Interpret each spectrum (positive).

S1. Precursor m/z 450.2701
(416.236,48)
(415.233,204) <C21H35O8+ (loss of H2O + NH3)>
(397.222,78) <C21H33O7+ (loss of 2 H2O + NH3)>
(246.142,143)
(245.139,1000) <C12H21O5+>
(228.131,97)
(227.128,761) <C12H19O4+>
(190.116,44)
(189.113,448) <C9H17O4+>
(171.102,219) <C9H15O3+>
(153.091,55) <C9H13O2+>
(143.107,24)
(135.081,49) <C9H11O+>
(126.100,41)
(125.096,469) <C8H13O+>
(111.081,26)
(109.101,24)
(107.086,86) <C8H11+>
(99.044,23)
(97.101,290) <C7H13+>
(93.070,25)
(89.060,19)
(83.086,76) <C6H11+>
(81.070,31)
(69.034,29)
(67.055,49) <C5H7+>
(57.034,27)
(55.055,50) <C4H7+>
-> Best ion formula, uncertain: C21H40NO9+. Retention 4.0 min.

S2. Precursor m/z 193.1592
(193.159,1000) <precursor>
(177.164,219)
(176.152,158)
(175.148,753) <C13H19+ (loss of H2O)>
(149.133,220) <C11H17+ (loss of C2H4O)>
(147.117,147) <C11H15+ (loss of C2H6O)>
(137.096,125) <C9H13O+ (loss of C4H8)>
(135.117,413) <C10H15+ (loss of C3H6O)>
(135.044,439)
(133.102,351) <C10H13+ (loss of C3H8O)>
(130.017,143)
(129.020,137)
(121.101,207) <C9H13+ (loss of C4H8O)>
(119.086,328) <C9H11+ (loss of C4H10O)>
(119.049,183)
(109.101,349) <C8H13+ (loss of C5H8O)>
(107.086,288) <C8H11+ (loss of C5H10O)>
(105.070,200) <C8H9+ (loss of C5H12O)>
(97.065,128) <C6H9O+ (loss of C7H12)>
(95.086,692) <C7H11+ (loss of C6H10O)>
(93.070,306) <C7H9+>
(91.054,166) <C7H7+>
(81.070,401) <C6H9+>
(79.055,124) <C6H7+>
(69.070,149) <C5H9+>
(67.055,237) <C5H7+>
(58.066,154)
(57.070,130) <C4H9+>
-> Ion formula C13H21O+; adduct and structure open. Likely class: Prenol lipids. Possibly formed in the source. Retention 4.0 min.

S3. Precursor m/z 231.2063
(215.107,86)
(214.200,90)
(214.061,135)
(213.196,1000) <C12H25N2O+ (loss of H2O)>
(208.955,106)
(177.155,123)
(176.152,89)
(170.190,659) <C11H24N+ (loss of CH3NO2)>
(151.148,141) <C11H19+ (loss of CH8N2O2)>
(145.102,88)
(123.081,86) <C8H11O+>
(110.105,125)
(109.101,281) <C8H13+>
(97.101,346) <C7H13+>
(96.089,203)
(95.086,564) <C7H11+>
(85.065,135) <C5H9O+>
(84.089,103)
(83.086,460) <C6H11+>
(82.073,107)
(81.070,244) <C6H9+>
(73.065,138) <C4H9O+>
(73.040,544) <C2H5N2O+>
(69.070,331) <C5H9+>
(67.055,132) <C5H7+>
(58.066,98) <C3H8N+>
(57.070,150) <C4H9+>
(55.055,268) <C4H7+>
-> Ion formula C12H27N2O2+; adduct and structure open. Retention 4.0 min.

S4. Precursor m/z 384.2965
(368.273,40)
(367.269,137) <C18H39O7+ (loss of NH3)>
(283.175,65) <C12H27O7+>
(177.112,90) <C8H17O4+>
(173.154,107) <C10H21O2+>
(139.076,24)
(135.117,23)
(134.090,38)
(133.086,384) <C6H13O3+>
(129.128,45) <C8H17O+>
(123.081,78) <C8H11O+>
(123.042,24)
(121.101,23)
(117.091,31)
(109.102,49) <C8H13+>
(109.065,23)
(99.044,26)
(97.065,43) <C6H9O+>
(95.086,41) <C7H11+>
(90.063,55)
(89.060,1000) <C4H9O2+>
(87.044,24)
(85.101,346) <C6H13+>
(83.086,34)
(74.097,97)
(73.065,47) <C4H9O+>
(69.070,60) <C5H9+>
(57.070,30)
-> Ion C18H42NO7+, likely [M+NH4]+ of C18H38O7; structure open. Likely class: Organooxygen compounds. Retention 4.0 min.
Possible structures for C18H38O7 [M+NH4]+ (probability): CCCCCCOCCOCCOCCOCCOCCOCCO: 0.16; CCC(C)CCOCCOCCOCCOCCOCCOCCO: 0.10; CC(C)CCCOCCOCCOCCOCCOCCOCCO (in silico): 0.04; not listed: 0.70

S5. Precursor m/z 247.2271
(247.226,25) <precursor>
(230.220,20)
(229.216,71) <C14H29O2+ (loss of H2O)>
(175.170,23)
(157.159,52) <C10H21O+ (loss of C4H10O2)>
(124.087,113)
(121.101,15)
(111.117,18)
(109.101,63) <C8H13+>
(107.086,18)
(98.105,15)
(97.101,211) <C7H13+>
(95.086,90) <C7H11+>
(85.065,18)
(84.089,45)
(83.086,684) <C6H11+>
(81.070,74) <C6H9+>
(74.069,42)
(73.065,1000) <C4H9O+>
(71.086,22)
(71.050,33)
(69.070,173) <C5H9+>
(67.055,34)
(64.978,14)
(59.050,188) <C3H7O+>
(57.070,133) <C4H9+>
(56.058,20)
(55.055,473) <C4H7+>
-> Ion C14H31O3+, likely [M+H]+ of C14H30O3; structure open. Retention 4.0 min.

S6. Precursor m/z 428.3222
(411.296,88) <C20H43O8+ (loss of NH3)>
(387.169,27)
(327.201,47) <C14H31O8+>
(217.180,42) <C12H25O3+>
(209.118,30)
(177.112,110) <C8H17O4+>
(173.154,124) <C10H21O2+>
(137.097,28)
(134.090,34)
(133.086,427) <C6H13O3+>
(129.128,51) <C8H17O+>
(123.081,99) <C8H11O+>
(121.102,31)
(117.091,39)
(109.101,43) <C8H13+>
(99.044,29)
(97.065,61) <C6H9O+>
(95.086,46) <C7H11+>
(90.063,58)
(89.060,1000) <C4H9O2+>
(87.044,29)
(85.101,393) <C6H13+>
(81.070,32)
(74.097,70)
(73.065,63) <C4H9O+>
(69.070,71) <C5H9+>
(57.070,51) <C4H9+>
(55.055,25)
-> Ion C20H46NO8+, likely [M+NH4]+ of C20H42O8; structure open. Likely class: Organooxygen compounds. Retention 4.1 min.

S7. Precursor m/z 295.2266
(295.226,822) <precursor>
(278.220,141)
(277.216,616) <C18H29O2+ (loss of H2O)>
(255.207,125)
(189.113,238)
(172.142,264)
(171.138,1000) <C10H19O2+>
(165.128,196) <C11H17O+>
(151.112,147) <C10H15O+>
(135.117,145) <C10H15+>
(125.096,288) <C8H13O+>
(123.081,113) <C8H11O+>
(121.101,180) <C9H13+>
(109.101,264) <C8H13+>
(107.086,213) <C8H11+>
(99.081,147) <C6H11O+>
(97.101,263) <C7H13+>
(95.086,255) <C7H11+>
(95.049,111) <C6H7O+>
(93.070,229) <C7H9+>
(85.101,125) <C6H13+>
(83.086,177) <C6H11+>
(81.070,293) <C6H9+>
(79.054,157) <C6H7+>
(71.086,213) <C5H11+>
(69.070,172) <C5H9+>
(67.055,288) <C5H7+>
(55.055,120) <C4H7+>
-> Ion formula C18H31O3+; adduct and structure open. Retention 4.1 min.

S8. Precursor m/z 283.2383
(283.238,1000) <precursor>
(266.211,170) <C16H28NO2+ (loss of NH3)>
(265.228,120) <C16H29N2O+ (loss of H2O)>
(253.228,266) <C15H29N2O+ (loss of CH2O)>
(240.232,98) <C15H30NO+ (loss of HNCO)>
(222.222,104) <C15H28N+ (loss of CH3NO2)>
(205.195,171) <C15H25+ (loss of CH6N2O2)>
(193.196,403) <C14H25+ (loss of C2H6N2O2)>
(151.148,96) <C11H19+>
(149.133,152) <C11H17+>
(140.107,104) <C8H14NO+>
(137.133,198) <C10H17+>
(135.117,145) <C10H15+>
(123.117,334) <C9H15+>
(121.101,229) <C9H13+>
(109.101,566) <C8H13+>
(107.086,191) <C8H11+>
(97.101,116) <C7H13+>
(95.086,788) <C7H11+>
(93.070,112) <C7H9+>
(83.086,151) <C6H11+>
(81.070,304) <C6H9+>
(73.040,206) <C2H5N2O+>
(69.070,219) <C5H9+>
(67.055,125) <C5H7+>
(61.040,100)
(57.070,120) <C4H9+>
(55.055,97) <C4H7+>
-> Ion C16H31N2O2+, likely [M+H]+ of C16H30N2O2; structure open. Retention 4.1 min.

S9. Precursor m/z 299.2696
(282.262,62)
(281.259,285) <C17H33N2O+ (loss of H2O)>
(270.262,203)
(269.259,941) <C16H33N2O+ (loss of CH2O)>
(255.207,64) <C14H27N2O2+ (loss of C3H8)>
(238.253,178) <C16H32N+ (loss of CH3NO2)>
(227.212,52) <C13H27N2O+ (loss of C4H8O)>
(222.230,82)
(221.227,441) <C16H29+ (loss of CH6N2O2)>
(171.149,106) <C9H19N2O+>
(137.133,81) <C10H17+>
(123.117,262) <C9H15+>
(121.101,63) <C9H13+>
(111.117,84) <C8H15+>
(110.105,54)
(109.101,476) <C8H13+>
(97.101,207) <C7H13+>
(95.086,638) <C7H11+>
(83.086,261) <C6H11+>
(81.070,257) <C6H9+>
(74.097,500) <C4H12N+>
(73.040,1000) <C2H5N2O+>
(71.086,74) <C5H11+>
(69.070,209) <C5H9+>
(67.055,97) <C5H7+>
(61.040,472)
(57.070,118) <C4H9+>
(55.055,71) <C4H7+>
-> Best formula C17H34N2O2 as [M+H]+; not identified further. Retention 4.2 min.

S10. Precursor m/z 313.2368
(313.235,320) <precursor>
(295.227,698) <C18H31O3+ (loss of H2O)>
(277.216,457) <C18H29O2+ (loss of 2 H2O)>
(165.128,249) <C11H17O+>
(155.107,248) <C9H15O2+>
(149.096,227) <C10H13O+>
(147.117,208) <C11H15+>
(141.128,198) <C9H17O+>
(139.112,276) <C9H15O+>
(135.117,200) <C10H15+>
(123.081,295) <C8H11O+>
(121.101,556) <C9H13+>
(113.096,1000) <C7H13O+>
(109.101,406) <C8H13+>
(107.086,307) <C8H11+>
(99.081,299) <C6H11O+>
(97.101,244) <C7H13+>
(97.065,334) <C6H9O+>
(95.086,721) <C7H11+>
(93.070,322) <C7H9+>
(85.101,991) <C6H13+>
(83.086,261) <C6H11+>
(81.070,476) <C6H9+>
(74.097,656)
(71.049,201) <C4H7O+>
(69.070,337) <C5H9+>
(67.055,279) <C5H7+>
(57.070,390) <C4H9+>
-> Ion formula C18H33O4+; adduct and structure open. Retention 4.2 min.

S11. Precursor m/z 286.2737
(247.178,473)
(241.199,118)
(240.196,205)
(227.237,186) <C15H31O+ (loss of C2H5NO)>
(226.253,274) <C15H32N+ (loss of C2H4O2)>
(223.170,141)
(187.149,99)
(133.102,87) <C10H13+>
(125.133,148) <C9H17+>
(123.117,128) <C9H15+>
(121.101,181) <C9H13+>
(111.117,310) <C8H15+>
(109.101,248) <C8H13+>
(107.086,130) <C8H11+>
(99.080,103) <C6H11O+>
(97.101,611) <C7H13+>
(95.086,467) <C7H11+>
(93.070,104) <C7H9+>
(85.101,172) <C6H13+>
(85.065,97) <C5H9O+>
(83.086,788) <C6H11+>
(81.070,371) <C6H9+>
(71.086,399) <C5H11+>
(71.049,127) <C4H7O+>
(69.070,1000) <C5H9+>
(67.055,172) <C5H7+>
(57.070,545) <C4H9+>
(55.055,374) <C4H7+>
-> Ion formula C17H36NO2+; adduct and structure open. Retention 4.2 min.

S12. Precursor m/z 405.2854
(369.264,149) <C21H37O5+ (loss of 2 H2O)>
(295.227,218) <C18H31O3+>
(278.219,243)
(277.216,1000) <C18H29O2+>
(259.154,144) <C13H23O5+>
(167.107,173) <C10H15O2+>
(165.128,389) <C11H17O+>
(147.117,182) <C11H15+>
(139.112,218) <C9H15O+>
(133.101,174) <C10H13+>
(125.096,167) <C8H13O+>
(123.081,298) <C8H11O+>
(121.101,324) <C9H13+>
(119.086,147) <C9H11+>
(113.096,335) <C7H13O+>
(109.101,306) <C8H13+>
(107.086,218) <C8H11+>
(99.081,149) <C6H11O+>
(99.044,209) <C5H7O2+>
(97.065,337) <C6H9O+>
(95.086,479) <C7H11+>
(93.070,157) <C7H9+>
(85.101,230) <C6H13+>
(81.070,354) <C6H9+>
(74.097,248)
(71.049,155) <C4H7O+>
(69.070,253) <C5H9+>
(67.055,181) <C5H7+>
-> Ion C21H41O7+, likely [M+H]+ of C21H40O7; structure open. Likely class: Fatty Acyls. Retention 4.2 min.

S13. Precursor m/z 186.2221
(186.222,1000) <precursor>
(163.965,49)
(146.030,26)
(144.139,27)
(143.155,27)
(141.984,26)
(141.139,89)
(134.963,47)
(119.975,143)
(118.968,99)
(117.960,86)
(116.952,109)
(116.107,52)
(115.123,56)
(114.092,66)
(100.957,28)
(100.112,58) <C6H14N+ (loss of C6H14)>
(98.097,107)
(85.101,295) <C6H13+>
(84.960,60)
(72.089,35)
(72.081,196) <C4H10N+>
(71.086,594) <C5H11+>
(70.065,55)
(69.070,31)
(58.074,44)
(57.070,897) <C4H9+>
(55.055,25)
-> Ion formula C12H28N+; adduct and structure open. Likely class: Organonitrogen compounds. Retention 4.3 min.

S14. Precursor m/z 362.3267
(362.327,1000) <precursor>
(344.317,15)
(301.293,81)
(300.290,397) <C18H38NO2+ (loss of C2H6O2)>
(257.268,29)
(256.264,170) <C16H34NO+>
(238.253,9)
(212.238,11)
(158.964,9)
(146.118,60) <C7H16NO2+>
(132.102,43) <C6H14NO2+>
(123.081,11)
(111.081,9)
(109.102,11)
(102.091,22) <C5H12NO+>
(99.044,14)
(97.065,14)
(95.086,12)
(90.977,17)
(88.076,37) <C4H10NO+>
(86.097,11)
(84.081,11)
(81.070,12)
(74.097,10)
(71.086,11)
(71.049,10)
(70.065,51) <C4H8N+>
(57.070,19) <C4H9+>
-> Ion formula C20H44NO4+; adduct and structure open. Likely class: Organonitrogen compounds. Retention 4.3 min.

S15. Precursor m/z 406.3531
(406.353,1000) <precursor>
(388.342,41) <C22H46NO4+ (loss of H2O)>
(379.156,37)
(345.320,68)
(344.316,138) <C20H42NO3+ (loss of C2H6O2)>
(301.293,98)
(300.290,434) <C18H38NO2+>
(257.268,70)
(256.264,398) <C16H34NO+>
(146.118,65) <C7H16NO2+>
(132.102,51) <C6H14NO2+>
(125.096,30) <C8H13O+>
(123.081,44) <C8H11O+>
(121.101,28) <C9H13+>
(109.101,34) <C8H13+>
(102.091,47) <C5H12NO+>
(99.044,40) <C5H7O2+>
(97.065,73) <C6H9O+>
(95.086,56) <C7H11+>
(89.060,32)
(88.076,67) <C4H10NO+>
(85.065,30) <C5H9O+>
(83.086,28) <C6H11+>
(81.070,43) <C6H9+>
(74.097,89) <C4H12N+>
(70.065,75) <C4H8N+>
(62.982,32)
(57.070,38) <C4H9+>
-> Best ion formula, uncertain: C22H48NO5+. Retention 4.3 min.

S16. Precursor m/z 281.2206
(281.220,1000) <precursor>
(253.227,27)
(241.228,23) <C14H29N2O+ (loss of HNaO)>
(239.118,27)
(238.253,30)
(238.110,20)
(225.103,61)
(211.181,73) <C12H23N2O+ (loss of C2H7NaO)>
(197.165,35) <C11H21N2O+ (loss of C3H9NaO)>
(193.196,36) <C14H25+ (loss of H5N2NaO2)>
(183.150,66) <C10H19N2O+ (loss of C4H11NaO)>
(169.134,39) <C9H17N2O+>
(168.175,136) <C11H22N+>
(154.159,49) <C10H20N+>
(140.144,103) <C9H18N+>
(137.133,26) <C10H17+>
(127.087,46) <C6H11N2O+>
(126.128,50) <C8H16N+>
(123.117,39) <C9H15+>
(121.102,23) <C9H13+>
(113.071,19) <C5H9N2O+>
(109.101,50) <C8H13+>
(95.086,57) <C7H11+>
(84.081,49) <C5H10N+>
(81.070,31) <C6H9+>
(74.097,26) <C4H12N+>
(69.070,23) <C5H9+>
(57.070,25) <C4H9+>
-> Ion C14H30N2NaO2+, likely [M+Na]+ of C14H30N2O2; structure open. Another ion of the same compound would help confirm this. Retention 4.4 min.

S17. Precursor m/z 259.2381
(242.231,187)
(241.228,1000) <C14H29N2O+ (loss of H2O)>
(223.170,20)
(212.238,57)
(207.175,26)
(198.222,79) <C13H28N+ (loss of CH3NO2)>
(189.164,30)
(125.133,24)
(123.117,33)
(121.102,23)
(111.117,64) <C8H15+>
(109.101,44) <C8H13+>
(97.101,91) <C7H13+>
(95.086,46) <C7H11+>
(90.091,61) <C4H12NO+>
(88.076,20)
(85.101,28)
(83.086,164) <C6H11+>
(81.070,44) <C6H9+>
(73.065,34)
(73.040,775) <C2H5N2O+>
(72.081,44) <C4H10N+>
(71.086,42) <C5H11+>
(69.070,142) <C5H9+>
(61.040,171)
(58.066,37)
(57.070,84) <C4H9+>
(55.055,63) <C4H7+>
-> Ion C14H31N2O2+, likely [M+H]+ of C14H30N2O2; structure open. Retention 4.4 min.

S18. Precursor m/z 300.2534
(267.196,189)
(256.264,736) <C16H34NO+ (loss of CO2)>
(241.253,148) <C16H33O+ (loss of CHNO2)>
(240.269,189)
(240.232,138) <C15H30NO+ (loss of C2H4O2)>
(237.185,151) <C15H25O2+ (loss of C2H9NO)>
(230.248,305) <C14H32NO+ (loss of C3H2O2)>
(135.117,147) <C10H15+>
(125.133,172) <C9H17+>
(123.117,168) <C9H15+>
(121.101,186) <C9H13+>
(111.117,351) <C8H15+>
(109.101,354) <C8H13+>
(107.086,146) <C8H11+>
(99.081,196) <C6H11O+>
(97.101,651) <C7H13+>
(95.086,385) <C7H11+>
(88.076,261)
(85.101,271) <C6H13+>
(85.065,136) <C5H9O+>
(83.086,824) <C6H11+>
(81.070,346) <C6H9+>
(74.097,267)
(73.029,356) <C3H5O2+>
(71.086,499) <C5H11+>
(69.070,1000) <C5H9+>
(57.070,700) <C4H9+>
(55.055,215) <C4H7+>
-> Ion formula C17H34NO3+; adduct and structure open. Retention 4.4 min.

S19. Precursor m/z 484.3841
(284.179,67)
(283.175,455) <C12H27O7+>
(241.228,17)
(239.149,71) <C10H23O6+>
(225.196,44)
(211.170,22)
(195.123,88) <C8H19O5+>
(177.112,140) <C8H17O4+>
(151.097,78) <C6H15O4+>
(134.090,41)
(133.086,579) <C6H13O3+>
(123.081,38)
(111.117,29)
(109.101,14)
(107.070,17)
(101.060,73) <C5H9O2+>
(97.101,53) <C7H13+>
(97.065,18)
(95.086,15)
(90.063,46)
(89.060,1000) <C4H9O2+>
(87.044,22)
(83.086,26)
(74.097,28)
(71.086,14)
(69.070,43) <C5H9+>
(57.070,14)
(55.055,15)
-> Ion C24H54NO8+, likely [M+NH4]+ of C24H50O8; structure open. Retention 4.4 min.
Possible structures for C24H50O8 [M+NH4]+ (probability): OCCCCCCCCCCCCOCCOCCOCCOCCOCCOCCO: 0.26; CCCCCCCCCCC(O)COCCOCCOCCOCCOCCOCCO: 0.06; not listed: 0.68

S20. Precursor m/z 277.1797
(277.180,682) <precursor>
(236.173,117)
(235.169,673) <C15H23O2+ (loss of C2H2O)>
(219.139,23)
(219.057,82)
(179.107,98) <C11H15O2+ (loss of C6H10O)>
(172.141,117)
(171.138,1000) <C10H19O2+>
(163.112,41) <C11H15O+>
(161.133,25)
(159.117,27)
(149.133,36)
(137.096,26)
(135.117,30)
(133.101,25)
(123.081,81) <C8H11O+>
(121.101,40) <C9H13+>
(119.086,27)
(109.101,45) <C8H13+>
(107.086,42) <C8H11+>
(95.086,55) <C7H11+>
(93.070,45) <C7H9+>
(81.070,33)
(80.948,60)
(71.086,25)
(69.070,25)
(67.055,41) <C5H7+>
(57.070,198) <C4H9+>
-> Ion formula C17H25O3+; adduct and structure open. Retention 4.4 min.
Possible structures for C17H24O3 [M+H]+ (probability): (2,6-ditert-butyl-4-formylphenyl) acetate, CC(=O)Oc1c(C(C)(C)C)cc(C=O)cc1C(C)(C)C: 0.15; 3,5-Di-tert-butyl-4-hydroxycinnamic acid, (E)-, CC(C)(C)c1cc(C=CC(=O)O)cc(C(C)(C)C)c1O: 0.04; (2,4-ditert-butyl-6-formylphenyl) acetate, CC(=O)Oc1c(C=O)cc(C(C)(C)C)cc1C(C)(C)C: 0.03; 1-(3,5-ditert-butyl-4-hydroxyphenyl)propane-1,2-dione, CC(=O)C(=O)c1cc(C(C)(C)C)c(O)c(C(C)(C)C)c1: 0.03; not listed: 0.75

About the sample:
Mass spectrometer: Q Exactive
Run type: blank
Study: U19 T1000 Serum Untargeted Metabolomics
